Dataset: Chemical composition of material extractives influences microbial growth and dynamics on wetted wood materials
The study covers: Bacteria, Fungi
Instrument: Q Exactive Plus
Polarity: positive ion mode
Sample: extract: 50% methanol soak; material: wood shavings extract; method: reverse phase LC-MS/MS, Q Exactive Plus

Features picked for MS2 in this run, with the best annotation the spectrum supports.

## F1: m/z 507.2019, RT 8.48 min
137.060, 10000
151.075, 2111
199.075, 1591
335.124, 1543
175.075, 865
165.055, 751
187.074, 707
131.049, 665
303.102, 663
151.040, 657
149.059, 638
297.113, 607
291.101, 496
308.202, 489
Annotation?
No confident match or formula.

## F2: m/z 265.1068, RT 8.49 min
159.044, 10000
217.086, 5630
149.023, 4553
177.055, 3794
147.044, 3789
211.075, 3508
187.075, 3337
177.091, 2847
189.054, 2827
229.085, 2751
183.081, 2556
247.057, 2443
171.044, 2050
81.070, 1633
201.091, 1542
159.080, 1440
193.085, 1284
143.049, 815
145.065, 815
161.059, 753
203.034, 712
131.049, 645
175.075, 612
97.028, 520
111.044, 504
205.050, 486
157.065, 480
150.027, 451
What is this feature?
C14H17O5+; most likely C14H16O5 as [M+H]+. No structure assigned. (p = 0.98).
Assigned peaks: 81.070 = C6H9+ (loss of C8H8O5); 97.028 = C5H5O2+ (loss of C9H12O3); 111.044 = C6H7O2+ (loss of C8H10O3); 131.049 = C9H7O+ (loss of C5H10O4); 143.049 = C10H7O+ (loss of C4H10O4); 145.065 = C10H9O+ (loss of C4H8O4); 147.044 = C9H7O2+ (loss of C5H10O3); 149.023 = C8H5O3+ (loss of C6H12O2); 157.065 = C11H9O+ (loss of C3H8O4); 159.044 = C10H7O2+ (loss of C4H10O3); 159.080 = C11H11O+ (loss of C3H6O4); 161.059 = C10H9O2+ (loss of C4H8O3); 171.044 = C11H7O2+ (loss of C3H10O3); 175.075 = C11H11O2+ (loss of C3H6O3); 177.055 = C10H9O3+ (loss of C4H8O2); 177.091 = C11H13O2+ (loss of C3H4O3); 183.081 = C13H11O+ (loss of CH6O4); 187.075 = C12H11O2+ (loss of C2H6O3); 189.054 = C11H9O3+ (loss of C3H8O2); 193.085 = C11H13O3+ (loss of C3H4O2); 201.091 = C13H13O2+ (loss of CH2O2 + H2O); 203.034 = C11H7O4+ (loss of C3H10O); 205.050 = C11H9O4+ (loss of C3H8O); 211.075 = C14H11O2+ (loss of 3 H2O); 217.086 = C13H13O3+ (loss of CH4O2); 229.085 = C14H13O3+ (loss of 2 H2O)

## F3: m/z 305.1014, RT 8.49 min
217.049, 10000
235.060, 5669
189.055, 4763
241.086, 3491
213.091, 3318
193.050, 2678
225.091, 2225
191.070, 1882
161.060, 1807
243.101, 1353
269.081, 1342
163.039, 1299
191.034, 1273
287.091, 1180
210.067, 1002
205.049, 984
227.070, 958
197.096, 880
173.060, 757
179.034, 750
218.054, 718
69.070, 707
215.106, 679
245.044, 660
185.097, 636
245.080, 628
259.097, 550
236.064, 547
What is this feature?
C16H17O6+; most likely C16H16O6 as [M+H]+. No structure assigned. (p = 0.86).
Assigned peaks: 69.070 = C5H9+; 161.060 = C10H9O2+ (loss of C6H8O4); 163.039 = C9H7O3+ (loss of C7H10O3); 173.060 = C11H9O2+ (loss of C5H8O4); 179.034 = C9H7O4+ (loss of C7H10O2); 185.097 = C13H13O+ (loss of C3H4O5); 189.055 = C11H9O3+ (loss of C5H8O3); 191.034 = C10H7O4+ (loss of C6H10O2); 191.070 = C11H11O3+ (loss of C5H6O3); 193.050 = C10H9O4+ (loss of C6H8O2); 197.096 = C14H13O+ (loss of C2H4O5); 205.049 = C11H9O4+ (loss of C5H8O2); 213.091 = C14H13O2+ (loss of C2H4O4); 215.106 = C14H15O2+ (loss of C2H2O4); 217.049 = C12H9O4+ (loss of C4H8O2); 225.091 = C15H13O2+ (loss of CH4O4); 227.070 = C14H11O3+ (loss of C2H6O3); 235.060 = C12H11O5+ (loss of C4H6O); 241.086 = C15H13O3+ (loss of CH2O2 + H2O); 243.101 = C15H15O3+ (loss of CH2O3); 245.044 = C13H9O5+ (loss of C3H8O); 245.080 = C14H13O4+ (loss of C2H4O2); 259.097 = C15H15O4+ (loss of CH2O2); 269.081 = C16H13O4+ (loss of 2 H2O); 287.091 = C16H15O5+ (loss of H2O)

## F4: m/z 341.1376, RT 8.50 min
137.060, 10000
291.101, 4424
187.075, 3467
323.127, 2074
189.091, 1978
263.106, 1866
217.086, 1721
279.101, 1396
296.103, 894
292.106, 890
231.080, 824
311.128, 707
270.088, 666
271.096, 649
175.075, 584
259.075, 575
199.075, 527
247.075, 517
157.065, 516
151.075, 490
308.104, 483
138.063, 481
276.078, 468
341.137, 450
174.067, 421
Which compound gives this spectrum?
Ion formula C20H21O5+; adduct and structure open. (p = 1.00).
Assigned peaks: 137.060 = C8H9O2+; 151.075 = C9H11O2+ (loss of C11H10O3); 157.065 = C11H9O+ (loss of C9H12O4); 175.075 = C11H11O2+ (loss of C9H10O3); 187.075 = C12H11O2+ (loss of C8H10O3); 189.091 = C12H13O2+ (loss of C8H8O3); 199.075 = C13H11O2+ (loss of C7H10O3); 217.086 = C13H13O3+ (loss of C7H8O2); 231.080 = C17H11O+ (loss of C3H10O4); 247.075 = C17H11O2+ (loss of C3H10O3); 259.075 = C18H11O2+ (loss of C2H10O3); 263.106 = C18H15O2+ (loss of C2H6O3); 271.096 = C16H15O4+ (loss of C4H6O); 279.101 = C18H15O3+ (loss of C2H6O2); 291.101 = C19H15O3+ (loss of CH6O2); 311.128 = C19H19O4+ (loss of CH2O); 323.127 = C20H19O4+ (loss of H2O); 341.137 = precursor

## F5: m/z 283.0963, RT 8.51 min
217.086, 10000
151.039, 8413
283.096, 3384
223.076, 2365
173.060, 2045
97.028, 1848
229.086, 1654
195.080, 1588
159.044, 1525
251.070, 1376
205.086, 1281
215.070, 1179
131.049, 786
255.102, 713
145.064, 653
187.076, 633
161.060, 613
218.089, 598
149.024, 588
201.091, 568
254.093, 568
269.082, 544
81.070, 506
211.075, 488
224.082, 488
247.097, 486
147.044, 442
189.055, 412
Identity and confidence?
Ion formula C17H15O4+; adduct and structure open. (p = 0.98).
Assigned peaks: 81.070 = C6H9+; 97.028 = C5H5O2+ (loss of C12H10O2); 131.049 = C9H7O+ (loss of C8H8O3); 145.064 = C10H9O+ (loss of C7H6O3); 147.044 = C9H7O2+ (loss of C8H8O2); 149.024 = C8H5O3+ (loss of C9H10O); 151.039 = C8H7O3+ (loss of C9H8O); 159.044 = C10H7O2+ (loss of C7H8O2); 161.060 = C10H9O2+ (loss of C7H6O2); 173.060 = C11H9O2+ (loss of C6H6O2); 187.076 = C12H11O2+ (loss of C5H4O2); 189.055 = C11H9O3+ (loss of C6H6O); 195.080 = C14H11O+ (loss of C3H4O3); 201.091 = C13H13O2+ (loss of C4H2O2); 211.075 = C14H11O2+ (loss of C3H4O2); 215.070 = C13H11O3+ (loss of C4H4O); 217.086 = C13H13O3+ (loss of C4H2O); 223.076 = C15H11O2+ (loss of C2H4O2); 229.086 = C14H13O3+ (loss of C3H2O); 251.070 = C16H11O3+ (loss of CH4O); 255.102 = C16H15O3+ (loss of CO); 269.082 = C16H13O4+ (loss of CH2); 283.096 = precursor

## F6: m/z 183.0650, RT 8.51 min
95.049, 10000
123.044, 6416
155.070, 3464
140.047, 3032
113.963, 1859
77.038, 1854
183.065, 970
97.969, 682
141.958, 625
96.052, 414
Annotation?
Syringaldehyde, C9H10O4, [M+H]+, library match (level 2). SMILES COc1cc(C=O)cc(OC)c1O.
Assigned peaks: 77.038 = C6H5+ phenyl; 95.049 = C6H7O+ (loss of C3H4O3); 123.044 = C7H7O2+ (loss of C2H4O2); 155.070 = C8H11O3+ (loss of CO); 183.065 = precursor

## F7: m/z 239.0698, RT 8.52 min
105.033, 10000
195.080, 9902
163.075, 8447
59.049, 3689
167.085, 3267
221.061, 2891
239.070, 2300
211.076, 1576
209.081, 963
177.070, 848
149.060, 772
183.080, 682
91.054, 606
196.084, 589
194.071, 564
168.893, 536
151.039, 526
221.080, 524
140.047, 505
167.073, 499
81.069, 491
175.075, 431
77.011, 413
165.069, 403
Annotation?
C15H11O3+; most likely C15H10O3 as [M+H]+. No structure assigned. (p = 0.95).
Chance of each structure for C15H10O3 [M+H]+: 3-phenyl-1-benzofuran-5-carboxylic acid, O=C(O)c1ccc2occ(-c3ccccc3)c2c1: 0.06; O=C(O)c1ccc2c(c1)C1OC2c2ccccc21: 0.04; 2-phenyl-1-benzofuran-4-carboxylic acid, O=C(O)c1cccc2oc(-c3ccccc3)cc12: 0.03; 1-hydroxyphenanthrene-3-carboxylic acid, O=C(O)c1cc(O)c2ccc3ccccc3c2c1: 0.03; other: 0.84
Assigned peaks: 91.054 = C7H7+ (loss of C8H4O3); 105.033 = C7H5O+ (loss of C8H6O2); 151.039 = C8H7O3+ (loss of C7H4); 165.069 = C13H9+ (loss of C2H2O3); 167.085 = C13H11+ (loss of C2O3); 177.070 = C14H9+ (loss of CH2O3); 183.080 = C13H11O+ (loss of C2O2); 195.080 = C14H11O+ (loss of CO2); 211.076 = C14H11O2+ (loss of CO); 221.061 = C15H9O2+ (loss of H2O); 239.070 = precursor

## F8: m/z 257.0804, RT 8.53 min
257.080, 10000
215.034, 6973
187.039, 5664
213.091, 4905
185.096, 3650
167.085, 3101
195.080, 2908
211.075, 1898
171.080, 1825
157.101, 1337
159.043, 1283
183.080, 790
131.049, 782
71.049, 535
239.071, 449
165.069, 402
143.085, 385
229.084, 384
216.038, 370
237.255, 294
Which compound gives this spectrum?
Ion formula C15H13O4+; adduct and structure open. (p = 1.00).
Assigned peaks: 71.049 = C4H7O+ (loss of C11H6O3); 131.049 = C9H7O+ (loss of C6H6O3); 143.085 = C11H11+ (loss of C4H2O4); 157.101 = C12H13+ (loss of C3O4); 159.043 = C10H7O2+ (loss of C5H6O2); 165.069 = C13H9+ (loss of C2H4O4); 167.085 = C13H11+ (loss of C2H2O4); 171.080 = C12H11O+ (loss of C3H2O3); 183.080 = C13H11O+ (loss of C2H2O3); 185.096 = C13H13O+ (loss of C2O3); 187.039 = C11H7O3+ (loss of C4H6O); 195.080 = C14H11O+ (loss of CH2O3); 211.075 = C14H11O2+ (loss of CH2O2); 213.091 = C14H13O2+ (loss of CO2); 215.034 = C12H7O4+ (loss of C3H6); 229.084 = C14H13O3+ (loss of CO); 239.071 = C15H11O3+ (loss of H2O); 257.080 = precursor

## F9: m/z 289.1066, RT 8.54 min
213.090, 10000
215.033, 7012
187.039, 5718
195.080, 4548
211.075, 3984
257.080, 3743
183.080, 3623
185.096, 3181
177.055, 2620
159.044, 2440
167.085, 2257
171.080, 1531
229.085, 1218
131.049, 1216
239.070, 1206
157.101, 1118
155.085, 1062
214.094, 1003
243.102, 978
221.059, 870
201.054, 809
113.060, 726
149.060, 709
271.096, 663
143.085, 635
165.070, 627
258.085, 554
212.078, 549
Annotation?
C16H17O5+; most likely C16H16O5 as [M+H]+. No structure assigned. (p = 0.87).
Assigned peaks: 113.060 = C6H9O2+ (loss of C10H8O3); 131.049 = C9H7O+ (loss of C7H10O4); 143.085 = C11H11+ (loss of C5H6O5); 149.060 = C9H9O2+ (loss of C7H8O3); 155.085 = C12H11+ (loss of C4H6O5); 157.101 = C12H13+ (loss of C4H4O5); 159.044 = C10H7O2+ (loss of C6H10O3); 165.070 = C13H9+ (loss of C3H8O5); 167.085 = C13H11+ (loss of C3H6O5); 171.080 = C12H11O+ (loss of C4H6O4); 177.055 = C10H9O3+ (loss of C6H8O2); 183.080 = C13H11O+ (loss of C3H6O4); 185.096 = C13H13O+ (loss of C3H4O4); 187.039 = C11H7O3+ (loss of C5H10O2); 195.080 = C14H11O+ (loss of C2H6O4); 201.054 = C12H9O3+ (loss of C4H8O2); 211.075 = C14H11O2+ (loss of C2H6O3); 213.090 = C14H13O2+ (loss of C2H4O3); 215.033 = C12H7O4+ (loss of C4H10O); 221.059 = C15H9O2+ (loss of CH8O3); 229.085 = C14H13O3+ (loss of C2H4O2); 239.070 = C15H11O3+ (loss of CH6O2); 243.102 = C15H15O3+ (loss of CH2O2); 257.080 = C15H13O4+ (loss of CH4O); 271.096 = C16H15O4+ (loss of H2O)

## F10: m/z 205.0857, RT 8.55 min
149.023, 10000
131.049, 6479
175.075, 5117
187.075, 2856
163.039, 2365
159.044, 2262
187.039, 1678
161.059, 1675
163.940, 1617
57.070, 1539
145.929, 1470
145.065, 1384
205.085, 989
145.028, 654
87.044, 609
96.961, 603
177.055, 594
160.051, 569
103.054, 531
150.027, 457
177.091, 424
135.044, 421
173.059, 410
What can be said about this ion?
Ion formula C12H13O3+; adduct and structure open. (p = 0.99).
Assigned peaks: 57.070 = C4H9+ (loss of C8H4O3); 87.044 = C4H7O2+ (loss of C8H6O); 103.054 = C8H7+ (loss of C4H6O3); 131.049 = C9H7O+ (loss of C3H6O2); 135.044 = C8H7O2+ (loss of C4H6O); 145.028 = C9H5O2+ (loss of C3H8O); 145.065 = C10H9O+ (loss of C2H4O2); 149.023 = C8H5O3+ (loss of C4H8); 159.044 = C10H7O2+ (loss of C2H6O); 161.059 = C10H9O2+ (loss of C2H4O); 163.039 = C9H7O3+ (loss of C3H6); 173.059 = C11H9O2+ (loss of CH4O); 175.075 = C11H11O2+ (loss of CH2O); 177.055 = C10H9O3+ (loss of C2H4); 177.091 = C11H13O2+ (loss of CO); 187.075 = C12H11O2+ (loss of H2O); 205.085 = precursor

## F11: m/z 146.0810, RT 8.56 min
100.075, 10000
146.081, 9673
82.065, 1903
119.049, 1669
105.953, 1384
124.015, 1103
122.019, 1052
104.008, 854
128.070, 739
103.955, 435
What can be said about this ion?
C6H12NO3+; most likely C6H11NO3 as [M+H]+. No structure assigned. (p = 0.96).
Chance of each structure for C6H11NO3 [M+H]+: CN1CC(O)CC1C(=O)O: 0.05; O=C(O)C1CCC(O)CN1: 0.05; O=C(O)C1CC(O)CCN1: 0.03; other: 0.87
Assigned peaks: 82.065 = C5H8N+ (loss of CH2O2 + H2O); 100.075 = C5H10NO+ (loss of CH2O2); 128.070 = C6H10NO2+ (loss of H2O); 146.081 = precursor

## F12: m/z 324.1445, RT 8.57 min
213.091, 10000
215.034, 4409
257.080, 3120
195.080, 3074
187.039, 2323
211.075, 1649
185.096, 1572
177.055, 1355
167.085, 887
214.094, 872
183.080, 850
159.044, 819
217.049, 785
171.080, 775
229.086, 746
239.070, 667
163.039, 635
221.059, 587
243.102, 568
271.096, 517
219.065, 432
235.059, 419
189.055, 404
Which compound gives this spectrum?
C16H22NO6+; most likely C16H18O6 as [M+NH4]+. No structure assigned. (p = 0.99).
Assigned peaks: 159.044 = C10H7O2+ (loss of C6H15NO4); 163.039 = C9H7O3+ (loss of C7H15NO3); 167.085 = C13H11+ (loss of C3H11NO6); 171.080 = C12H11O+ (loss of C4H11NO5); 177.055 = C10H9O3+ (loss of C6H13NO3); 183.080 = C13H11O+ (loss of C3H11NO5); 185.096 = C13H13O+ (loss of C3H9NO5); 189.055 = C11H9O3+ (loss of C5H13NO3); 195.080 = C14H11O+ (loss of C2H11NO5); 211.075 = C14H11O2+ (loss of C2H11NO4); 213.091 = C14H13O2+ (loss of C2H9NO4); 219.065 = C12H11O4+ (loss of C4H11NO2); 221.059 = C15H9O2+ (loss of CH13NO4); 229.086 = C14H13O3+ (loss of C2H9NO3); 235.059 = C12H11O5+ (loss of C4H11NO); 239.070 = C15H11O3+ (loss of CH11NO3); 243.102 = C15H15O3+ (loss of CH7NO3); 257.080 = C15H13O4+ (loss of CH9NO2); 271.096 = C16H15O4+ (loss of 2 H2O + NH3)

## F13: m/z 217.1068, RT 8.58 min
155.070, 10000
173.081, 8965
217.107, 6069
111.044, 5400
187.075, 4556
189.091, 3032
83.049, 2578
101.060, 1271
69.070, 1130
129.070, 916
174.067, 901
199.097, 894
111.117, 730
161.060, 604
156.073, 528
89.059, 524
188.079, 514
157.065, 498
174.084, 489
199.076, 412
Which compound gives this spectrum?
Ion formula C10H17O5+; adduct and structure open. (p = 0.99).
Assigned peaks: 69.070 = C5H9+ (loss of C5H8O5); 83.049 = C5H7O+ (loss of C5H10O4); 89.059 = C4H9O2+ (loss of C6H8O3); 101.060 = C5H9O2+ (loss of C5H8O3); 111.044 = C6H7O2+ (loss of C4H10O3); 111.117 = C8H15+ (loss of C2H2O5); 155.070 = C8H11O3+ (loss of C2H6O2); 173.081 = C8H13O4+ (loss of C2H4O); 199.097 = C10H15O4+ (loss of H2O); 217.107 = precursor

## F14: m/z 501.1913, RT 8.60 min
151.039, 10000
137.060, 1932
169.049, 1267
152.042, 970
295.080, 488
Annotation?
Ion formula C30H29O7+; adduct and structure open. Another ion of the same compound would help confirm this. (p = 0.94).
Assigned peaks: 137.060 = C8H9O2+; 151.039 = C8H7O3+; 169.049 = C8H9O4+; 295.080 = C14H15O7+

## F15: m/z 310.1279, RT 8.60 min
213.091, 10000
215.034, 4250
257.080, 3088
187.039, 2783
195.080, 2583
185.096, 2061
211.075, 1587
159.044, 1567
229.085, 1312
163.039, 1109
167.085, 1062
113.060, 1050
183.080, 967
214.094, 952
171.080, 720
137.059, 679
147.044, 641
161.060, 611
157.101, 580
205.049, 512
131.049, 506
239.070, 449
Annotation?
C15H20NO6+; most likely C15H16O6 as [M+NH4]+. No structure assigned. (p = 0.94).
Assigned peaks: 113.060 = C6H9O2+ (loss of C9H11NO4); 131.049 = C9H7O+ (loss of C6H13NO5); 137.059 = C8H9O2+ (loss of C7H11NO4); 147.044 = C9H7O2+ (loss of C6H13NO4); 157.101 = C12H13+ (loss of C3H7NO6); 159.044 = C10H7O2+ (loss of C5H13NO4); 161.060 = C10H9O2+ (loss of C5H11NO4); 163.039 = C9H7O3+ (loss of C6H13NO3); 167.085 = C13H11+ (loss of C2H9NO6); 171.080 = C12H11O+ (loss of C3H9NO5); 183.080 = C13H11O+ (loss of C2H9NO5); 185.096 = C13H13O+ (loss of C2H7NO5); 195.080 = C14H11O+ (loss of CH9NO5); 205.049 = C11H9O4+ (loss of C4H11NO2); 211.075 = C14H11O2+ (loss of CH9NO4); 213.091 = C14H13O2+ (loss of CH7NO4); 215.034 = C12H7O4+ (loss of C3H13NO2); 229.085 = C14H13O3+ (loss of CH7NO3); 239.070 = C15H11O3+ (loss of H9NO3); 257.080 = C15H13O4+ (loss of 2 H2O + NH3)

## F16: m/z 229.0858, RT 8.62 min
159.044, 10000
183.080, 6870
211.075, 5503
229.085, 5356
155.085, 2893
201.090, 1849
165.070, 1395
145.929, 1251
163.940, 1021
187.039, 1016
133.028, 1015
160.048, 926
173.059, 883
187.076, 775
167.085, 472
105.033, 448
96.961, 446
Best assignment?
Ion formula C14H13O3+; adduct and structure open. (p = 1.00).
Assigned peaks: 105.033 = C7H5O+ (loss of C7H8O2); 133.028 = C8H5O2+ (loss of C6H8O); 155.085 = C12H11+ (loss of C2H2O3); 159.044 = C10H7O2+ (loss of C4H6O); 165.070 = C13H9+ (loss of CH2O2 + H2O); 167.085 = C13H11+ (loss of CH2O3); 173.059 = C11H9O2+ (loss of C3H4O); 183.080 = C13H11O+ (loss of CH2O2); 187.039 = C11H7O3+ (loss of C3H6); 187.076 = C12H11O2+ (loss of C2H2O); 201.090 = C13H13O2+ (loss of CO); 211.075 = C14H11O2+ (loss of H2O); 229.085 = precursor

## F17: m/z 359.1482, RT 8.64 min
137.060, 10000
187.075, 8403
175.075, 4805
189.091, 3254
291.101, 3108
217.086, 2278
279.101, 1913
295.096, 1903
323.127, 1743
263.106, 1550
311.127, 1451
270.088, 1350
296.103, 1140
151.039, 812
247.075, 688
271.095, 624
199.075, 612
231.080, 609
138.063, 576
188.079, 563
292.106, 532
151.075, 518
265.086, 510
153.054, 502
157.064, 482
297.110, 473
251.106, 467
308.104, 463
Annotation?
C20H22O6, [M+H]+: pinoresinol or an isomer (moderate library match). COc1cc(C2OCC3C(c4ccc(O)c(OC)c4)OCC23)ccc1O.
Assigned peaks: 137.060 = C8H9O2+; 151.075 = C9H11O2+; 157.064 = C11H9O+; 175.075 = C11H11O2+ (loss of C9H12O4); 187.075 = C12H11O2+ (loss of C8H12O4); 189.091 = C12H13O2+ (loss of C8H10O4); 199.075 = C13H11O2+ (loss of C7H12O4); 217.086 = C13H13O3+ (loss of C7H10O3); 231.080 = C17H11O+ (loss of C3H12O5); 247.075 = C17H11O2+ (loss of C3H12O4); 251.106 = C17H15O2+ (loss of C3H8O4); 263.106 = C18H15O2+ (loss of C2H8O4); 265.086 = C17H13O3+ (loss of C3H10O3); 271.095 = C16H15O4+ (loss of C4H8O2); 279.101 = C18H15O3+ (loss of C2H8O3); 291.101 = C19H15O3+ (loss of CH8O3); 311.127 = C19H19O4+ (loss of CH4O2); 323.127 = C20H19O4+ (loss of 2 H2O)

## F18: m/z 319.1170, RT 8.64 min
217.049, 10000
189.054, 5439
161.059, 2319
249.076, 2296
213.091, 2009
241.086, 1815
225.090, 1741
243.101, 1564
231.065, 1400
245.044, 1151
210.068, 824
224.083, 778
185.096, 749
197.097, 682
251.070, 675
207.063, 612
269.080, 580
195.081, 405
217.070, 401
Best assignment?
C17H19O6+; most likely C17H18O6 as [M+H]+. No structure assigned. (p = 0.87).
Assigned peaks: 161.059 = C10H9O2+ (loss of C7H10O4); 185.096 = C13H13O+ (loss of C4H6O5); 189.054 = C11H9O3+ (loss of C6H10O3); 195.081 = C14H11O+ (loss of C3H8O5); 197.097 = C14H13O+ (loss of C3H6O5); 207.063 = C11H11O4+ (loss of C6H8O2); 213.091 = C14H13O2+ (loss of C3H6O4); 217.049 = C12H9O4+ (loss of C5H10O2); 217.070 = C9H13O6+ (loss of C8H6); 225.090 = C15H13O2+ (loss of C2H6O4); 231.065 = C13H11O4+ (loss of C4H8O2); 241.086 = C15H13O3+ (loss of C2H6O3); 243.101 = C15H15O3+ (loss of C2H4O3); 245.044 = C13H9O5+ (loss of C4H10O); 249.076 = C13H13O5+ (loss of C4H6O); 251.070 = C16H11O3+ (loss of CH8O3); 269.080 = C16H13O4+ (loss of CH6O2)

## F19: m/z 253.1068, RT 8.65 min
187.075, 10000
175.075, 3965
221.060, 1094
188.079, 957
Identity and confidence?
C13H17O5+; most likely C13H16O5 as [M+H]+. No structure assigned. (p = 0.95).
Assigned peaks: 175.075 = C11H11O2+ (loss of C2H6O3); 187.075 = C12H11O2+ (loss of CH6O3)

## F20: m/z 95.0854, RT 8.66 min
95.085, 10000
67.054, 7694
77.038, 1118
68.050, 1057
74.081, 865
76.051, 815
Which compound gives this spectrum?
Ion formula C7H11+; adduct and structure open. (p = 0.98).
Assigned peaks: 67.054 = C5H7+ (loss of C2H4); 95.085 = precursor

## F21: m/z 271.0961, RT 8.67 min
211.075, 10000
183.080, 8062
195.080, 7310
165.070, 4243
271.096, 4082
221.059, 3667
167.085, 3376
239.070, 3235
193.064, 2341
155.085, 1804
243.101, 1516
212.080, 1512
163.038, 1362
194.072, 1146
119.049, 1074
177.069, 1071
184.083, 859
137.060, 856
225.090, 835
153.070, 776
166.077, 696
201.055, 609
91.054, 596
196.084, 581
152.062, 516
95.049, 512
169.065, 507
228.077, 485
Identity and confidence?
C16H15O4+; most likely C16H14O4 as [M+H]+. No structure assigned. (p = 0.75).
Chance of each structure for C16H14O4 [M+H]+: COc1cc(C=Cc2ccc(O)c(C=O)c2)ccc1O: 0.34; COc1cc(C=Cc2ccc(O)cc2)cc(C=O)c1O (in silico): 0.03; other: 0.63
Assigned peaks: 91.054 = C7H7+ (loss of C9H8O4); 95.049 = C6H7O+ (loss of C10H8O3); 119.049 = C8H7O+ (loss of C8H8O3); 137.060 = C8H9O2+ (loss of C8H6O2); 153.070 = C12H9+ (loss of C4H6O4); 155.085 = C12H11+ (loss of C4H4O4); 163.038 = C9H7O3+ (loss of C7H8O); 165.070 = C13H9+ (loss of C3H6O4); 167.085 = C13H11+ (loss of C3H4O4); 169.065 = C12H9O+ (loss of C4H6O3); 177.069 = C14H9+ (loss of C2H6O4); 183.080 = C13H11O+ (loss of C3H4O3); 193.064 = C14H9O+ (loss of C2H6O3); 195.080 = C14H11O+ (loss of C2H4O3); 201.055 = C12H9O3+ (loss of C4H6O); 211.075 = C14H11O2+ (loss of C2H4O2); 221.059 = C15H9O2+ (loss of CH6O2); 225.090 = C15H13O2+ (loss of CH2O2); 239.070 = C15H11O3+ (loss of CH4O); 243.101 = C15H15O3+ (loss of CO); 271.096 = precursor

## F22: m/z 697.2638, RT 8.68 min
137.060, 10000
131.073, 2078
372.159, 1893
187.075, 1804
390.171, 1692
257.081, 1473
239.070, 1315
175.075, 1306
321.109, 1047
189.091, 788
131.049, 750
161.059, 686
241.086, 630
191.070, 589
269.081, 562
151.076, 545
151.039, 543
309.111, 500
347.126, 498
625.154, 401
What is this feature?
Unassigned.
